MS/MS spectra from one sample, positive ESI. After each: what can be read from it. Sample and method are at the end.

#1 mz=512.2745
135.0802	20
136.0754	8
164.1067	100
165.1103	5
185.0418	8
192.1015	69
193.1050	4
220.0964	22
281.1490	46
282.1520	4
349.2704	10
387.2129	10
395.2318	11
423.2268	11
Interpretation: Ion C28H38N3O6+, likely [M+H]+ of C28H37N3O6; structure open. Eluted at 4.7 min.
Assigned peaks: m/z 135.0802 C9H11O+ | m/z 136.0754 C8H10NO+ | m/z 164.1067 C10H14NO+ | m/z 192.1015 C11H14NO2+ | m/z 220.0964 C12H14NO3+ | m/z 281.1490 C14H21N2O4+ | m/z 395.2318 C24H31N2O3+ | m/z 423.2268 C25H31N2O4+

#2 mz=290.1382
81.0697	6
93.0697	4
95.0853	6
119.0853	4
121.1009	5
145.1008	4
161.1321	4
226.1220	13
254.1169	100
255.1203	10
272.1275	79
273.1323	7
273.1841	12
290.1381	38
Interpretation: Ion C16H20NO4+, likely [M+H]+ of C16H19NO4; structure open. Eluted at 4.7 min.
Assigned peaks: m/z 81.0697 C6H9+ | m/z 93.0697 C7H9+ | m/z 95.0853 C7H11+ | m/z 119.0853 C9H11+ | m/z 145.1008 C11H13+ | m/z 161.1321 C12H17+ | m/z 226.1220 C15H16NO+ | m/z 254.1169 C16H16NO2+ | m/z 272.1275 C16H18NO3+ | m/z 290.1381 C16H20NO4+ precursor

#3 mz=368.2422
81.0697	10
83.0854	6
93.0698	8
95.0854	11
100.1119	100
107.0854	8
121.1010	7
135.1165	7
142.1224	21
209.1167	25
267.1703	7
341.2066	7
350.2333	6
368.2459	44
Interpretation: Ion formula C20H34NO5+; adduct and structure open. Eluted at 5.1 min.
Assigned peaks: m/z 81.0697 C6H9+ | m/z 83.0854 C6H11+ | m/z 93.0698 C7H9+ | m/z 95.0854 C7H11+ | m/z 100.1119 C6H14N+ | m/z 107.0854 C8H11+ | m/z 135.1165 C10H15+ | m/z 142.1224 C8H16NO+ | m/z 209.1167 C12H17O3+ | m/z 368.2459 C20H34NO5+ precursor

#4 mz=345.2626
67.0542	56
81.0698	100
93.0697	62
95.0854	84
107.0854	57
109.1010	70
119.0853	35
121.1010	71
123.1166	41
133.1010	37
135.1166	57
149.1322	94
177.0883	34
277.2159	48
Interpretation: Ion C19H37O5+, likely [M+H]+ of C19H36O5; structure open. Likely class: Fatty Acyls. Eluted at 4.7 min.
Assigned peaks: m/z 67.0542 C5H7+ | m/z 81.0698 C6H9+ | m/z 93.0697 C7H9+ | m/z 95.0854 C7H11+ | m/z 107.0854 C8H11+ | m/z 109.1010 C8H13+ | m/z 119.0853 C9H11+ | m/z 123.1166 C9H15+ | m/z 133.1010 C10H13+ | m/z 135.1166 C10H15+ | m/z 149.1322 C11H17+ | m/z 277.2159 C18H29O2+

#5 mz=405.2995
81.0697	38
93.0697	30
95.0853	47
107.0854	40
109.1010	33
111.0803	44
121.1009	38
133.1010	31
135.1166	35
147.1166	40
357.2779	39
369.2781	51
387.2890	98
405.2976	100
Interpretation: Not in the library, but it fragments like 9-acetyl-17-hydroxy-10,14-dimethyl-20-oxahexacyclo[11.9.0.0<2,10>.0<4,9>.0<14, 19>.0<19,21>]docosane (CC(=O)C12CCCCC1CC1C3CC4OC45CC(O)CCC5(C)C3CCC12C) offset by +18.0106 = +H2O. (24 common, 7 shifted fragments) That gives C25H41O4+. Treat the relationship as a lead only. Eluted at 4.7 min.
Assigned peaks: m/z 81.0697 C6H9+ | m/z 93.0697 C7H9+ | m/z 95.0853 C7H11+ | m/z 107.0854 C8H11+ | m/z 109.1010 C8H13+ | m/z 111.0803 C7H11O+ | m/z 133.1010 C10H13+ | m/z 135.1166 C10H15+ | m/z 147.1166 C11H15+ | m/z 369.2781 C25H37O2+ | m/z 387.2890 C25H39O3+ | m/z 405.2976 C25H41O4+ precursor

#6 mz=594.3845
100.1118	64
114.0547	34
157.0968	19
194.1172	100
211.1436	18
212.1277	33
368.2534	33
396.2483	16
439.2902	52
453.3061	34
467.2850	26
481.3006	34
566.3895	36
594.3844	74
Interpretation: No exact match. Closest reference: destruxin B2, CC(C)CC1OC(=O)CCNC(=O)C(C)N(C)C(=O)C(C(C)C)N(C)C(=O)C(C(C)C)NC(=O)C2CCCN2C1=O ([M+H]+ 580.3705), shifted by +14.0157 (+CH2). 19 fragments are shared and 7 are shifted. Ion C30H52N5O7+, neutral C30H51N5O7. Treat the relationship as a lead only. Eluted at 5.6 min.
Assigned peaks: m/z 100.1118 C6H14N+ | m/z 114.0547 C5H8NO2+ | m/z 157.0968 C7H13N2O2+ | m/z 194.1172 C11H16NO2+ | m/z 211.1436 C11H19N2O2+ | m/z 212.1277 C11H18NO3+ | m/z 368.2534 C19H34N3O4+ | m/z 396.2483 C20H34N3O5+ | m/z 439.2902 C22H39N4O5+ | m/z 453.3061 C23H41N4O5+ | m/z 467.2850 C23H39N4O6+ | m/z 481.3006 C24H41N4O6+ | m/z 594.3844 C30H52N5O7+ precursor

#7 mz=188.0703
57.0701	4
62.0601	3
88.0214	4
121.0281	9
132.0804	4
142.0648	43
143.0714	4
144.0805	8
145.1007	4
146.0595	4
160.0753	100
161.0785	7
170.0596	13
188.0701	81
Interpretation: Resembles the [M+H]+ spectrum of Plumbagin (CC1=CC(=O)c2c(O)cccc2C1=O, m/z 189.0546); the precursor differs by +HN -O. (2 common, 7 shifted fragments) So [M+H]+ of C11H9NO2. Treat the relationship as a lead only. Eluted at 4.7 min.
Assigned peaks: m/z 121.0281 C7H5O2+ | m/z 132.0804 C9H10N+ | m/z 142.0648 C10H8N+ | m/z 146.0595 C9H8NO+ | m/z 160.0753 C10H10NO+ | m/z 170.0596 C11H8NO+ | m/z 188.0701 C11H10NO2+ precursor

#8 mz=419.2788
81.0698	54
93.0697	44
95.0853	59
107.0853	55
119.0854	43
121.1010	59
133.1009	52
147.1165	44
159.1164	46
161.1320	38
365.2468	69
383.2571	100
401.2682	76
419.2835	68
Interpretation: Not annotated. Eluted at 4.8 min.

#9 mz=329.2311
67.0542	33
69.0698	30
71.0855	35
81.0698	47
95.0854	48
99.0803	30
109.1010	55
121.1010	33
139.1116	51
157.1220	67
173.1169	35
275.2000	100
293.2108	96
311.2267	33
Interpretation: Ion formula C18H33O5+; adduct and structure open. Eluted at 5.0 min.
Assigned peaks: m/z 67.0542 C5H7+ | m/z 69.0698 C5H9+ | m/z 71.0855 C5H11+ | m/z 81.0698 C6H9+ | m/z 95.0854 C7H11+ | m/z 99.0803 C6H11O+ | m/z 109.1010 C8H13+ | m/z 139.1116 C9H15O+ | m/z 157.1220 C9H17O2+ | m/z 173.1169 C9H17O3+ | m/z 275.2000 C18H27O2+ | m/z 293.2108 C18H29O3+

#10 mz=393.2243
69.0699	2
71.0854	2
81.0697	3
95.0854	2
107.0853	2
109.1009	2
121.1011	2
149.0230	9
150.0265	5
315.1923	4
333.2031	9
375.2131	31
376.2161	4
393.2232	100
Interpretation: Ion C20H34NaO6+, likely [M+Na]+ of C20H34O6; structure open. Eluted at 5.3 min.
Assigned peaks: m/z 69.0699 C5H9+ | m/z 71.0854 C5H11+ | m/z 81.0697 C6H9+ | m/z 95.0854 C7H11+ | m/z 107.0853 C8H11+ | m/z 109.1009 C8H13+ | m/z 149.0230 C8H5O3+ | m/z 315.1923 C18H28NaO3+ | m/z 333.2031 C18H30NaO4+ | m/z 375.2131 C20H32NaO5+ | m/z 393.2232 C20H34NaO6+ precursor

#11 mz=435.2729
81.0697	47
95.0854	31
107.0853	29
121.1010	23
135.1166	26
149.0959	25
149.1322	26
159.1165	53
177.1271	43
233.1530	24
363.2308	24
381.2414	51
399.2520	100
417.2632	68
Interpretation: Ion formula C25H39O6+; adduct and structure open. Eluted at 5.0 min.
Assigned peaks: m/z 81.0697 C6H9+ | m/z 95.0854 C7H11+ | m/z 107.0853 C8H11+ | m/z 135.1166 C10H15+ | m/z 149.0959 C10H13O+ | m/z 149.1322 C11H17+ | m/z 159.1165 C12H15+ | m/z 177.1271 C12H17O+ | m/z 233.1530 C15H21O2+ | m/z 363.2308 C25H31O2+ | m/z 381.2414 C25H33O3+ | m/z 399.2520 C25H35O4+ | m/z 417.2632 C25H37O5+

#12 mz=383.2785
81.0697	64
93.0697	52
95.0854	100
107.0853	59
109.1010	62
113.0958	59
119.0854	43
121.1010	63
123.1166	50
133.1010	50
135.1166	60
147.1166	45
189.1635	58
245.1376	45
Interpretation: Level 3: related to MG 18:3, with +CH2O (+30.0106 Da). 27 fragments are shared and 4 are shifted. So [M+H]+ of C22H38O5. The link is tentative. Eluted at 5.1 min.
Assigned peaks: m/z 81.0697 C6H9+ | m/z 93.0697 C7H9+ | m/z 95.0854 C7H11+ | m/z 107.0853 C8H11+ | m/z 109.1010 C8H13+ | m/z 113.0958 C7H13O+ | m/z 119.0854 C9H11+ | m/z 123.1166 C9H15+ | m/z 133.1010 C10H13+ | m/z 135.1166 C10H15+ | m/z 147.1166 C11H15+

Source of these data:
Species: Alternaria
Acquired on: Q Exactive
Study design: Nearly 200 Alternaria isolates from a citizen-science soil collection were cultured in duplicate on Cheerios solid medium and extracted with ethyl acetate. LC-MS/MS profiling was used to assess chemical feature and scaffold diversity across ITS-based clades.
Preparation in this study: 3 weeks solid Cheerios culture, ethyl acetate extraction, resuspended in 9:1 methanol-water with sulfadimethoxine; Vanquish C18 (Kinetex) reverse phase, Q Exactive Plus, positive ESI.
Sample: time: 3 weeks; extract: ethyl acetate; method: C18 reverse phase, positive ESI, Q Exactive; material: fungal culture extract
Project: Chemical and Genetic Fungal Diversity
Tags: LCMS, ALTERNARIA
Accession: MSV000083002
